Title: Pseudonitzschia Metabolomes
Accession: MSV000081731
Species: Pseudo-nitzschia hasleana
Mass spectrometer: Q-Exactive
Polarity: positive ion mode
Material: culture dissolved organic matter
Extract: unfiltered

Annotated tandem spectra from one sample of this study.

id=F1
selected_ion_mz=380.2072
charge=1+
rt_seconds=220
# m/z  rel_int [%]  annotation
380.208  100.0  precursor
362.197  75.9  C20H28NO5+
348.182  2.1
344.187  5.4  C20H26NO4+
302.175  4.3  C18H24NO3+
259.109  3.0
210.077  3.4  C10H12NO4+
182.081  7.8  C9H12NO3+
169.086  5.9  C9H13O3+
166.086  30.8  C9H12NO2+
148.075  4.2  C9H10NO+
124.076  8.4  C7H10NO+
122.071  4.4
120.081  2.4
END
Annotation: Ion C20H30NO6+, likely [M+H]+ of C20H29NO6; structure open. (p = 0.83)

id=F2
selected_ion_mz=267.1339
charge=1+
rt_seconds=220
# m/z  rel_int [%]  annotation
267.133  10.5  precursor
249.128  3.4
235.108  2.5  C12H15N2O3+
207.113  26.3  C11H15N2O2+
180.102  100.0  C10H14NO2+
163.075  5.5  C10H11O2+
162.092  4.7
147.102  2.8
133.086  6.1
121.065  3.9  C8H9O+
120.081  88.2  C8H10N+
103.075  5.3
89.060  12.5
87.055  3.4
END
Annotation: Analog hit: 3-hydroxypentanoyl phenylalanine | CCC(O)CC(=O)NC(Cc1ccccc1)C(=O)O | [M+H]+ | delta +0.9952 | +N -CH. That gives C13H18N2O4 ([M+H]+). The scaffold is a hypothesis.

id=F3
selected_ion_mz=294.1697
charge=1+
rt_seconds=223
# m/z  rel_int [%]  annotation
294.170  100.0  precursor
276.159  3.1  C16H22NO3+
276.125  1.7
276.088  1.8
262.107  1.9
244.097  2.0
216.103  2.3  C13H14NO2+
162.103  21.4
139.076  1.4  C8H11O2+
124.076  24.5  C7H10NO+
121.065  4.7  C8H9O+
111.081  1.6  C7H11O+
95.086  1.6  C7H11+
93.070  10.4  C7H9+
END
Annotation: Ion formula C16H24NO4+; adduct and structure open. (p = 0.91)

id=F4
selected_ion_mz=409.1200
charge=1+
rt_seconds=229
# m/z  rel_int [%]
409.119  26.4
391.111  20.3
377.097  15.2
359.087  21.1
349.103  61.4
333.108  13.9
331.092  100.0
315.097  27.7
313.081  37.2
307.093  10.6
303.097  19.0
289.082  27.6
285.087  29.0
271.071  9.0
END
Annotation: Unassigned.

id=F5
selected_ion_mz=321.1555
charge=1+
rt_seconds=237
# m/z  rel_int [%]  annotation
321.155  100.0  precursor
293.126  5.5
289.118  5.1
275.115  4.8
272.126  9.0  C14H16N4O2+•
261.124  45.6  C14H17N2O3+
255.124  8.5  C14H15N4O+
216.102  4.9  C13H14NO2+
215.119  23.2  C13H15N2O+
187.124  9.8  C12H15N2+
174.088  65.0  C6H12N3O3+
156.077  17.1  C6H10N3O2+
128.082  16.2  C5H10N3O+
86.060  6.4  C4H8NO+
END
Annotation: Ion C15H21N4O4+, likely [M+H]+ of C15H20N4O4; structure open. (p = 0.96).
Structure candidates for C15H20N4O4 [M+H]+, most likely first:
- NC(N)=NCCCC(=O)C(=O)NC(Cc1ccccc1)C(=O)O (in silico): 19%
- NC(N)=NCCC(C=O)C(=O)NC(Cc1ccccc1)C(=O)O (in silico): 3%
- not listed: 78%

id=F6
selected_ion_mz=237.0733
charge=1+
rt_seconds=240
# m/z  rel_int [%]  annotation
237.074  98.8  precursor
219.099  5.6
191.106  5.9
177.091  9.1
173.096  5.3
164.107  4.2
159.117  5.5
159.081  5.4
149.096  5.3
135.080  5.1  C9H11O+
131.085  4.6
121.101  4.0
103.075  100.0  C5H11O2+
101.060  6.7  C5H9O2+
END
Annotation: Ion formula C10H14NaO5+; adduct and structure open. Another ion of the same compound would help confirm this. (p = 0.98)

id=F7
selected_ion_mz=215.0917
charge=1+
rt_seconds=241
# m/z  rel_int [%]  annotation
197.081  22.6  C10H13O4+
169.087  8.7  C9H13O3+
165.055  13.3  C9H9O3+
155.070  100.0  C8H11O3+
141.055  8.3  C7H9O3+
137.060  33.9  C8H9O2+
133.101  9.7
127.075  27.3  C7H11O2+
123.081  9.7  C8H11O+
111.044  6.1  C6H7O2+
109.065  16.9  C7H9O+
95.049  22.9  C6H7O+
85.065  5.1  C5H9O+
81.070  6.6  C6H9+
END
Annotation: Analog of Papyracillic acid A (C=C1C(C)C(C)(O)OC12OC(=O)C=C2OC); mass difference -12.0000, -C. That gives C10H14O5 ([M+H]+). The scaffold is a hypothesis.

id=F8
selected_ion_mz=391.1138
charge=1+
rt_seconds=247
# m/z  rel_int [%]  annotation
373.100  2.9
359.087  4.2  C17H15N2O7+
341.078  2.8
313.082  3.8
305.157  5.4
299.066  100.0  C15H11N2O5+
297.088  3.1
281.055  14.4  C15H9N2O4+
271.071  37.4  C14H11N2O4+
269.092  3.0
253.061  3.0
245.093  3.5
243.077  5.1  C13H11N2O3+
149.024  18.4  C8H5O3+
END
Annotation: Ion C18H19N2O8+, likely [M+H]+ of C18H18N2O8; structure open. (p = 0.93)

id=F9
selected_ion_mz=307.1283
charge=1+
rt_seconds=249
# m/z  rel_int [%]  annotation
307.129  100.0  precursor
289.118  16.5  C15H17N2O4+
272.092  1.8  C15H14NO4+
265.118  16.3  C13H17N2O4+
247.108  12.9  C13H15N2O3+
244.097  2.5  C14H14NO3+
230.082  2.9  C13H12NO3+
229.099  2.1
219.114  2.9  C12H15N2O2+
206.081  2.4  C11H12NO3+
205.098  1.9  C11H13N2O2+
202.086  2.8  C12H12NO2+
178.086  6.0  C10H12NO2+
168.066  1.8  C8H10NO3+
END
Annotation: Ion C15H19N2O5+, likely [M+H]+ of C15H18N2O5; structure open. (p = 0.89)

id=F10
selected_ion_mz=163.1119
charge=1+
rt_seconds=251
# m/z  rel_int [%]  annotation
163.112  100.0  precursor
145.101  23.0  C11H13+
139.982  11.3
135.117  8.6  C10H15+
121.101  17.2  C9H13+
121.065  5.0  C8H9O+
119.086  5.7  C9H11+
117.070  4.7  C9H9+
116.966  6.4
107.086  14.0  C8H11+
105.070  7.5  C8H9+
95.049  21.7  C6H7O+
93.070  8.0  C7H9+
81.070  6.7  C6H9+
END
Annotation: Ion formula C11H15O+; adduct and structure open. (p = 1.00)

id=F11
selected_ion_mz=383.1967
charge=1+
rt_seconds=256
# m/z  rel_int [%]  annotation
383.199  100.0  precursor
366.170  13.3  C22H24NO4+
365.189  8.6
348.159  5.9  C22H22NO3+
347.179  7.9
310.107  11.7  C18H16NO4+
309.172  52.8  C20H23NO2+•
309.124  4.1  C18H17N2O3+
294.148  11.7  C19H20NO2+
266.103  6.3
264.102  3.8  C17H14NO2+
248.143  6.2  C18H18N+
161.096  3.7  C11H13O+
133.101  4.1  C10H13+
END
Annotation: Ion C22H27N2O4+, likely [M+H]+ of C22H26N2O4; structure open. (p = 0.81)

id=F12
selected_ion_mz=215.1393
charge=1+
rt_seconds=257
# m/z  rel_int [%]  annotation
197.129  100.0  C10H17N2O2+
179.119  13.3  C10H15N2O+
179.105  30.6
169.087  15.4
165.055  19.7
155.071  37.4  C8H11O3+
141.055  13.1  C7H9O3+
137.096  15.4  C9H13O+
137.060  32.6  C8H9O2+
127.075  26.7  C7H11O2+
123.081  13.1  C8H11O+
109.101  26.7  C8H13+
109.065  32.8  C7H9O+
95.049  26.7  C6H7O+
END
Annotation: Ion formula C10H19N2O3+; adduct and structure open. Possibly formed in the source. (p = 1.00)

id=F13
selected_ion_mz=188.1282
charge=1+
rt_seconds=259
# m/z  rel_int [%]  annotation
171.102  32.5  C9H15O3+
156.103  9.3  C8H14NO2+
153.091  35.5  C9H13O2+
146.060  11.5
142.095  9.9
138.063  11.1
128.107  7.3
125.096  72.9  C8H13O+
114.128  35.6
111.080  68.4  C7H11O+
110.068  7.2
107.086  13.5  C8H11+
93.070  10.4  C7H9+
83.086  100.0  C6H11+
END
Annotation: Ion formula C9H18NO3+; adduct and structure open. (p = 1.00)

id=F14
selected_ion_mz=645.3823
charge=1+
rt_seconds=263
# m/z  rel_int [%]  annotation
496.276  10.1  C23H38N5O7+
415.219  10.5  C18H31N4O7+
284.197  12.0  C14H26N3O3+
284.125  25.7  C12H18N3O5+
243.135  33.7
231.098  50.6
213.160  69.6  C11H21N2O2+
213.088  9.1
203.103  32.7  C8H15N2O4+
185.165  100.0  C10H21N2O+
173.092  11.5  C7H13N2O3+
155.082  24.7  C7H11N2O2+
102.055  11.4  C4H8NO2+
86.097  82.3  C5H12N+
END
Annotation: Ion C29H53N6O10+, likely [M+H]+ of C29H52N6O10; structure open. Class: Carboxylic acids and derivatives. (p = 0.99)

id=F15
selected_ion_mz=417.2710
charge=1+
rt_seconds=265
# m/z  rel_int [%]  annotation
399.261  7.1  C19H35N4O5+
328.223  6.1  C16H30N3O4+
286.176  18.4  C13H24N3O4+
268.166  4.0
233.150  100.0  C10H21N2O4+
215.139  22.6  C10H19N2O3+
213.124  2.4
201.125  4.9
187.144  15.1  C9H19N2O2+
185.129  40.3  C9H17N2O2+
157.134  79.8  C8H17N2O+
132.102  21.0  C6H14NO2+
109.065  3.8
86.097  65.7  C5H12N+
END
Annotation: Ion C19H37N4O6+, likely [M+H]+ of C19H36N4O6; structure open. (p = 0.98)

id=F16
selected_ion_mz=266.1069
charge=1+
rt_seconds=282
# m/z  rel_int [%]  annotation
266.107  63.8  precursor
248.163  2.4
248.128  3.1
248.097  14.9  C11H14N5S+
231.070  7.1  C11H11N4S+
206.154  5.2
194.049  2.6
182.050  100.0  C6H8N5S+
145.086  1.9
134.046  2.5
117.055  24.4
115.039  12.1
101.060  2.1
87.044  1.9
END
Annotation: Ion C11H16N5OS+, likely [M+H]+ of C11H15N5OS; structure open. Class: Imidazopyrimidines. (p = 0.93).
Structure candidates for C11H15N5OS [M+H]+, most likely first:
- CSc1nc(NCC=C(C)CO)c2[nH]cnc2n1: 47%
- C=C(C)CC(O)Nc1nc(SC)nc2nc[nH]c12: 3%
- not listed: 50%

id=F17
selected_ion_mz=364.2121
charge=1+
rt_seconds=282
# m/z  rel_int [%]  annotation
364.212  100.0  precursor
290.175  12.1  C17H24NO3+
173.096  0.8
145.101  1.6  C11H13+
131.085  2.3  C10H11+
124.076  21.8  C7H10NO+
121.065  1.1  C8H9O+
117.070  0.9  C9H9+
108.081  0.7
107.049  1.1  C7H7O+
105.070  0.8
95.049  0.9  C6H7O+
93.070  1.3  C7H9+
79.054  1.7  C6H7+
END
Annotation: Best ion formula, uncertain: C20H30NO5+. (p = 0.83)

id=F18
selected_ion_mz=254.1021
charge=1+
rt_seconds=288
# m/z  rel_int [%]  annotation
254.102  100.0  precursor
236.128  9.8
236.092  10.6  C12H14NO4+
222.076  95.6  C11H12NO4+
204.066  14.6  C11H10NO3+
194.081  21.7  C10H12NO3+
180.066  14.2  C9H10NO3+
176.071  10.8  C10H10NO2+
166.086  11.1  C9H12NO2+
152.071  53.6  C8H10NO2+
134.060  7.1  C8H8NO+
124.076  20.4  C7H10NO+
109.029  9.9  C6H5O2+
96.044  7.3  C5H6NO+
END
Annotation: Ion formula C12H16NO5+; adduct and structure open. (p = 1.00)

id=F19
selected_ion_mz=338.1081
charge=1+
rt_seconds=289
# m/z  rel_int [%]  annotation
320.151  2.2
320.115  1.4
261.061  1.5
243.051  5.2  C10H11O7+
211.097  1.5
173.045  25.1  C7H9O5+
149.044  2.3
137.096  3.9
131.034  4.4  C5H7O4+
113.023  59.9  C5H5O3+
103.039  100.0  C4H7O3+
101.060  1.5
97.065  3.1
85.029  15.1  C4H5O2+
END
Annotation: Ion formula C12H20NO10+; adduct and structure open. Class: Carboxylic acids and derivatives. (p = 0.99)

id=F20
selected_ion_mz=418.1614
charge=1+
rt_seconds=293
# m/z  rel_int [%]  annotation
418.161  92.2  precursor
386.135  84.2  C19H20N3O6+
382.140  20.1  C20H20N3O5+
358.140  17.2  C18H20N3O5+
342.145  29.9  C18H20N3O4+
341.138  32.7
338.150  30.1  C19H20N3O3+
324.136  22.7  C18H18N3O3+
235.108  22.7  C12H15N2O3+
194.082  17.6  C10H12NO3+
189.102  26.3  C11H13N2O+
160.076  41.6  C10H10NO+
122.060  100.0  C7H8NO+
94.065  18.3  C6H8N+
END
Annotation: Ion C20H24N3O7+, likely [M+H]+ of C20H23N3O7; structure open. (p = 0.83)

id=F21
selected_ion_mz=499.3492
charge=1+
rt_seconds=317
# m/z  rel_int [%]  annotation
499.348  68.7  precursor
482.321  42.7  C25H44N3O6+
337.212  21.5  C18H29N2O4+
256.155  25.3  C13H22NO4+
253.097  28.6  C15H13N2O2+
224.130  33.2
210.149  100.0  C12H20NO2+
206.118  22.7  C12H16NO2+
182.154  28.8  C11H20NO+
159.092  24.6  C10H11N2+
129.091  32.1  C7H13O2+
114.092  48.5  C6H12NO+
96.081  20.0  C6H10N+
87.044  22.7  C4H7O2+
END
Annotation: Ion formula C25H47N4O6+; adduct and structure open. (p = 1.00)

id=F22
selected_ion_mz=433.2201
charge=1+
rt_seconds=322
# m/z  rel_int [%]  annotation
433.221  93.7  precursor
375.178  100.0  C19H28NaO6+
235.094  20.4  C11H16NaO4+
233.094  1.2
END
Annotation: Ion formula C22H34NaO7+; adduct and structure open. (p = 0.99)

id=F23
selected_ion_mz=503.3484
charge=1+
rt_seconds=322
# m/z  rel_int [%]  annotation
503.349  100.0  precursor
480.238  4.6
471.295  5.0
336.253  77.5  C20H34NO3+
318.243  12.3  C20H32NO2+
300.231  6.1
196.133  5.5  C11H18NO2+
178.123  5.6  C11H16NO+
168.102  13.9  C9H14NO2+
150.091  13.1  C9H12NO+
114.091  4.7  C6H12NO+
107.086  4.7  C8H11+
105.070  6.5  C8H9+
93.070  4.3  C7H9+
END
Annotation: Ion formula C29H47N2O5+; adduct and structure open. (p = 0.97)

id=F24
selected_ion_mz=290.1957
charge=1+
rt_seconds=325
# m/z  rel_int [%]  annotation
272.186  26.4  C14H26NO4+
258.170  5.9  C13H24NO4+
249.110  20.5
241.107  3.1
240.160  3.3
229.144  21.6  C12H21O4+
223.097  5.5
136.043  5.4
125.096  7.6  C8H13O+
106.086  100.0  C4H12NO2+
99.044  2.8
97.101  3.0
95.086  5.5  C7H11+
88.076  55.3  C4H10NO+
END
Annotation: Ion C14H28NO5+, likely [M+H]+ of C14H27NO5; structure open. (p = 0.96).
Structure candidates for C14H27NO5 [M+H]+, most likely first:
- O=C(O)CCCCCCCCC(=O)OCCNCCO (in silico): 11%
- not listed: 89%

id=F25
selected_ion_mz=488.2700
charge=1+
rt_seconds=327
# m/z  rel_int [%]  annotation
488.271  7.2  precursor
456.156  13.1
447.347  1.1
410.152  1.7
382.156  3.6
265.098  2.3
249.133  1.1
161.081  11.7  C7H13O4+
147.102  2.2
133.086  3.2
117.055  100.0  C5H9O3+
103.075  3.4
89.060  5.9  C4H9O2+
87.044  1.2
END
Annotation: Ion C20H42NO12+, likely [M+NH4]+ of C20H38O12; structure open. (p = 0.95).
Structure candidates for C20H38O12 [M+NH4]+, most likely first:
- O=C(O)CCOCCOCCOCCOCCOCCOCCOCCOCCC(=O)O: 30%
- COC(=O)COCCOCCOCCOCCOCCOCCOCCOCC(=O)OC: 30%
- not listed: 40%

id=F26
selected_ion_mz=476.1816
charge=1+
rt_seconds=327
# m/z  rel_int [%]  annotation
458.168  23.5
307.108  24.8  C18H15N2O3+
297.123  100.0  C17H17N2O3+
295.107  14.3  C17H15N2O3+
281.128  26.1  C17H17N2O2+
279.113  48.6  C17H15N2O2+
269.128  14.7  C16H17N2O2+
267.113  19.3  C16H15N2O2+
253.098  12.4  C15H13N2O2+
251.119  12.8  C16H15N2O+
227.118  49.8  C14H15N2O+
164.071  38.2  C9H10NO2+
146.060  45.5  C9H8NO+
136.076  60.1  C8H10NO+
END
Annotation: Ion formula C26H26N3O6+; adduct and structure open. (p = 0.97)

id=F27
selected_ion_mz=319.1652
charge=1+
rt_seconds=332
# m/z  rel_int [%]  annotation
291.195  11.2
287.139  6.1  C16H19N2O3+
269.129  13.7  C16H17N2O2+
241.136  2.3
213.102  2.5
212.095  3.4
196.097  20.2  C10H14NO3+
184.097  7.4  C9H14NO3+
164.071  100.0  C9H10NO2+
152.071  33.3  C8H10NO2+
136.076  53.3  C8H10NO+
124.076  4.5  C7H10NO+
122.060  2.0
111.044  6.0  C6H7O2+
END
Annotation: Ion C17H23N2O4+, likely [M+H]+ of C17H22N2O4; structure open. (p = 0.90)

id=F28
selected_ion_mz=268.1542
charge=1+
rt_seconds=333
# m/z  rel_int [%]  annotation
268.157  7.4  precursor
250.146  3.1
236.128  69.6  C13H18NO3+
178.086  18.0  C10H12NO2+
176.106  2.4
153.091  2.0
150.092  100.0  C9H12NO+
122.097  52.5  C8H12N+
111.081  2.4
108.081  2.5
95.086  2.8
95.049  1.9
81.070  3.0
79.055  2.4
END
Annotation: Ion formula C14H22NO4+; adduct and structure open. (p = 0.99)

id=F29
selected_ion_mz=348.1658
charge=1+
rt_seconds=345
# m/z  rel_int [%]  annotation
312.253  34.7
253.107  100.0  C13H17O5+
211.097  64.5  C11H15O4+
193.086  74.5
169.086  25.6  C9H13O3+
167.070  31.1  C9H11O3+
151.076  46.7  C9H11O2+
139.075  63.8  C8H11O2+
137.096  52.1  C9H13O+
111.044  32.1  C6H7O2+
106.086  88.7
97.065  84.1  C6H9O+
95.086  23.0  C7H11+
88.076  41.3
END
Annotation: Ion formula C15H26NO8+; adduct and structure open. (p = 0.98)

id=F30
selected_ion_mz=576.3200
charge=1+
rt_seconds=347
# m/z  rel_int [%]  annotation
576.320  2.9  precursor
447.344  1.4
393.261  1.5
191.129  1.8
184.074  2.3
177.112  1.9
161.081  12.8  C7H13O4+
147.102  4.1  C7H15O3+
133.086  9.3  C6H13O3+
117.055  100.0  C5H9O3+
103.075  5.3  C5H11O2+
101.060  1.3
89.060  16.6  C4H9O2+
87.044  1.5
END
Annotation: Ion C24H50NO14+, likely [M+NH4]+ of C24H46O14; structure open. Class: Carboxylic acids and derivatives. (p = 0.98).
Structure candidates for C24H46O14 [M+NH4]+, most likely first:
- O=C(O)CCOCCOCCOCCOCCOCCOCCOCCOCCOCCOCCC(=O)O: 24%
- COC(=O)COCCOCCOCCOCCOCCOCCOCCOCCOCCOCC(=O)OC: 22%
- not listed: 54%

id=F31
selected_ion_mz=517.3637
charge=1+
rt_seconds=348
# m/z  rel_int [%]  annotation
517.364  100.0  precursor
499.357  5.0
336.253  93.8  C20H34NO3+
318.243  15.5  C20H32NO2+
300.232  7.5  C20H30NO+
196.134  4.1  C11H18NO2+
182.118  18.8  C10H16NO2+
178.123  8.3  C11H16NO+
168.139  4.1  C10H18NO+
114.092  6.1  C6H12NO+
107.085  3.9  C8H11+
105.070  16.4  C8H9+
93.070  3.8  C7H9+
79.054  19.8  C6H7+
END
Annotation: Ion formula C30H49N2O5+; adduct and structure open. (p = 0.99)

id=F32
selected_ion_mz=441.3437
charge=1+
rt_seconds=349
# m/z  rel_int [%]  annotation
441.343  68.8  precursor
424.317  46.8  C23H42N3O4+
337.211  24.2
314.280  26.1  C17H36N3O2+
297.254  17.6  C17H33N2O2+
244.202  28.9  C12H26N3O2+
210.149  95.4  C12H20NO2+
209.165  18.7  C12H21N2O+
198.149  100.0  C11H20NO2+
182.154  23.8  C11H20NO+
170.154  42.1  C10H20NO+
103.075  39.8  C5H11O2+
100.112  19.2  C6H14N+
89.060  30.6
END
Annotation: Ion C23H45N4O4+, likely [M+H]+ of C23H44N4O4; structure open. (p = 0.95)

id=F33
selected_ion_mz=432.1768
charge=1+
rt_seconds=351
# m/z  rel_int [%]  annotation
432.177  71.5  precursor
400.151  88.3  C20H22N3O6+
382.140  24.6  C20H20N3O5+
372.156  20.5  C19H22N3O5+
370.177  29.3  C20H24N3O4+
356.161  46.4  C19H22N3O4+
355.153  54.9  C19H21N3O4+•
338.150  47.6  C19H20N3O3+
249.123  24.3  C13H17N2O3+
248.116  23.0  C13H16N2O3+•
208.097  27.4  C11H14NO3+
189.102  52.0  C11H13N2O+
160.076  81.1  C10H10NO+
122.060  100.0  C7H8NO+
END
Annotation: Ion formula C21H26N3O7+; adduct and structure open. (p = 0.95)
